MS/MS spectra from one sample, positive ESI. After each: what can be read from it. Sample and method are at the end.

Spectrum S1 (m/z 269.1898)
81.0703 36 C6H9+
95.0859 61 C7H11+
107.0856 41 C8H11+
109.1016 38 C8H13+
131.0858 29
143.0856 38 C11H11+
145.1011 32
147.0803 44
149.0958 40
155.0853 29 C12H11+
157.1011 42 C12H13+
169.1007 38 C13H13+
171.1165 37 C13H15+ (loss of C6H10O)
173.1333 31 C13H17+ (loss of C6H8O)
183.1167 34 C14H15+ (loss of C5H10O)
185.1321 46 C14H17+ (loss of C5H8O)
189.1274 30 C13H17O+ (loss of C6H8)
197.1328 41 C15H17+ (loss of C4H8O)
199.1480 34 C15H19+ (loss of C4H6O)
211.1481 30 C16H19+ (loss of C3H6O)
225.1635 29 C17H21+ (loss of C2H4O)
269.1889 100 C19H25O+ (precursor)
Call: The ion is C19H25O+. Possibly formed in the source. (p = 0.99). Retention 442 s.

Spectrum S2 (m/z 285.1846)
81.0705 20 C6H9+
93.0701 14 C7H9+
95.0857 16 C7H11+
105.0700 16 C8H9+
107.0860 14 C8H11+
109.1014 16 C8H13+
133.1013 15
143.0856 21 C11H11+
145.1009 13
149.0961 14
157.1012 15 C12H13+
159.1162 13
171.0802 22 C12H11O+
171.1166 12 C13H15+
183.1166 12 C14H15+
185.0956 16 C13H13O+
185.1317 13
197.1324 19 C15H17+ (loss of C4H8O2)
227.1428 30 C16H19O+ (loss of C3H6O)
241.1589 14 C17H21O+ (loss of C2H4O)
269.1897 19
285.1845 100 C19H25O2+ (precursor)
Call: The ion is C19H25O2+. (p = 1.00). Retention 446 s.

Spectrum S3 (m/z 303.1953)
69.0706 14 C5H9+
71.0498 14 C4H7O+
81.0704 18 C6H9+
93.0703 16 C7H9+
95.0860 23 C7H11+
105.0702 14 C8H9+
107.0858 19 C8H11+
109.1015 23 C8H13+
119.0857 16 C9H11+
120.0557 27
121.1012 19
135.0800 12 C9H11O+
145.1009 12
149.0961 14
177.0544 33 C10H9O3+
213.1273 18 C15H17O+ (loss of C4H10O2)
215.1432 23 C15H19O+ (loss of C4H8O2)
257.1898 13 C18H25O+ (loss of CH2O2)
261.1485 100 C16H21O3+ (loss of C3H6)
262.1516 18
285.1844 13 C19H25O2+ (loss of H2O)
303.1948 59 C19H27O3+ (precursor)
Call: The ion is C19H27O3+. (p = 1.00). Retention 449 s.

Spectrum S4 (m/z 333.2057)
81.0704 8 C6H9+
95.0859 10 C7H11+
107.0857 14 C8H11+
109.1014 10 C8H13+
121.1012 11
145.1012 8
179.1064 27 C11H15O2+
197.1163 26
199.1481 8 C15H19+
213.1274 11 C15H17O+
215.1429 11 C15H19O+
231.1382 9 C15H19O2+
241.1945 8 C18H25+ (loss of C2H4O4)
259.2052 9 C18H27O+ (loss of C2H2O3)
269.1896 44 C19H25O+ (loss of CH2O2 + H2O)
270.1926 10
271.2047 10
272.1768 17 C18H24O2+•
287.2001 94 C19H27O2+ (loss of CH2O2)
288.2036 23
315.1946 14
333.2057 100 C20H29O4+ (precursor)
Call: Ion C20H29O4+, likely [M+H]+ of C20H28O4; structure open. (p = 0.95). Retention 444 s.

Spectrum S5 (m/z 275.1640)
81.0704 17 C6H9+
93.0703 16 C7H9+
95.0858 22 C7H11+
97.0651 22 C6H9O+
105.0703 21 C8H9+
107.0496 18 C7H7O+
107.0857 18 C8H11+
109.1016 17 C8H13+
119.0855 18 C9H11+
121.1015 25
123.0805 16 C8H11O+
133.1012 15
145.1011 18
147.0805 27
147.1166 14
159.1165 15
171.1167 19 C13H15+
173.0965 19 C12H13O+
173.1324 17 C13H17+
229.1586 34 C16H21O+ (loss of CH2O2)
231.1733 18
275.1642 100 C17H23O3+ (precursor)
Call: Ion C17H23O3+, likely [M+H]+ of C17H22O3; structure open. (p = 0.79). Retention 443 s.
Possible structures for C17H22O3 [M+H]+ (probability): Podocarpic acid, CC1(C(=O)O)CCCC2(C)c3cc(O)ccc3CCC12 (0.23) | CC12CCCC3(OC1=O)C2CC=C1CC(=O)CCC13C (0.07) | CC12CCC(=O)C=C1CCC1C2=CCCC1(C)C(=O)O (0.05) | 13-Hydroxy-8,11,13-podocarpatrien-18-oic acid, CC1(C(=O)O)CCCC2(C)c3ccc(O)cc3CCC12 (0.03) | not listed (0.62)

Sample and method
Source given for the study: environmental samples
Instrument: Q Exactive HF
Preparation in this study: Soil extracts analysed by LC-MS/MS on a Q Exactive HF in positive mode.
Material: forest soil
Setting: forest
Method: positive mode LC-MS/MS, Q Exactive HF
Dataset: Tuebingen Forest Soil Meta-Metabolome
MassIVE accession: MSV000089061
